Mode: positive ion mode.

{"Id": "S1", "PrecMz": 388.3061, "Charge": "1+", "m_z": [156.101, 95.085, 207.210, 352.285, 118.086, 109.102, 116.071, 306.279, 72.081, 98.060], "rel_int": [999, 619, 573, 573, 483, 480, 397, 382, 328, 305], "label": ["C8H14NO2+", "C7H11+", "C15H27+", "C21H38NO3+", "C5H12NO2+", "C8H13+", "C5H10NO2+", "C20H36NO+", "C4H10N+", "C5H8NO+"]}
Call: Ion C21H42NO5+, likely [M+H]+ of C21H41NO5; structure open. (p = 0.90). Elutes at 4.8 min.

{"Id": "S2", "PrecMz": 354.2642, "Charge": "1+", "m_z": [182.118, 200.129, 312.253, 165.055, 215.009, 165.091, 183.103, 183.115, 109.101, 136.111], "rel_int": [999, 759, 476, 435, 289, 226, 193, 189, 184, 182], "label": ["C10H16NO2+", "C10H18NO3+", "C18H34NO3+", "C9H9O3+", "", "C10H13O2+", "C13H13N+•", "", "C8H13+", "C9H14N+"]}
Call: Ion formula C20H36NO4+; adduct and structure open. (p = 1.00). Elutes at 5.1 min.

{"Id": "S3", "PrecMz": 276.1234, "Charge": "1+", "m_z": [217.086, 185.059, 235.097, 157.064, 276.123, 189.090, 174.067, 202.062, 186.066, 218.088], "rel_int": [999, 456, 343, 256, 231, 180, 138, 131, 127, 124], "label": ["C13H13O3+", "C12H9O2+", "C13H15O4+", "C11H9O+", "precursor", "C12H13O2+", "C11H10O2+•", "C12H10O3+•", "", ""]}
Call: Ion formula C15H18NO4+; adduct and structure open. (p = 0.96). Elutes at 5.1 min.

{"Id": "S4", "PrecMz": 233.0810, "Charge": "1+", "m_z": [233.081, 129.069, 128.062, 157.065, 115.054, 177.055, 147.044, 205.086, 175.075, 185.059], "rel_int": [999, 625, 615, 542, 414, 332, 288, 249, 239, 229], "label": ["precursor", "C10H9+", "C10H8+•", "C11H9O+", "C9H7+", "C10H9O3+", "C9H7O2+", "C12H13O3+", "C11H11O2+", "C12H9O2+"]}
Call: Ion formula C13H13O4+; adduct and structure open. (p = 1.00). Elutes at 5.5 min.

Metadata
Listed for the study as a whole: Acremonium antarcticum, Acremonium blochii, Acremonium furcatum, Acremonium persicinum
Instrument: impact HD
Preparation in this study: Fungi grown on Cheerios-based medium, extracted, analysed by LC-MS/MS on a Bruker impact HD QTOF.
Medium: Cheerios-based medium
Method: LC-MS/MS, Bruker impact HD
Project: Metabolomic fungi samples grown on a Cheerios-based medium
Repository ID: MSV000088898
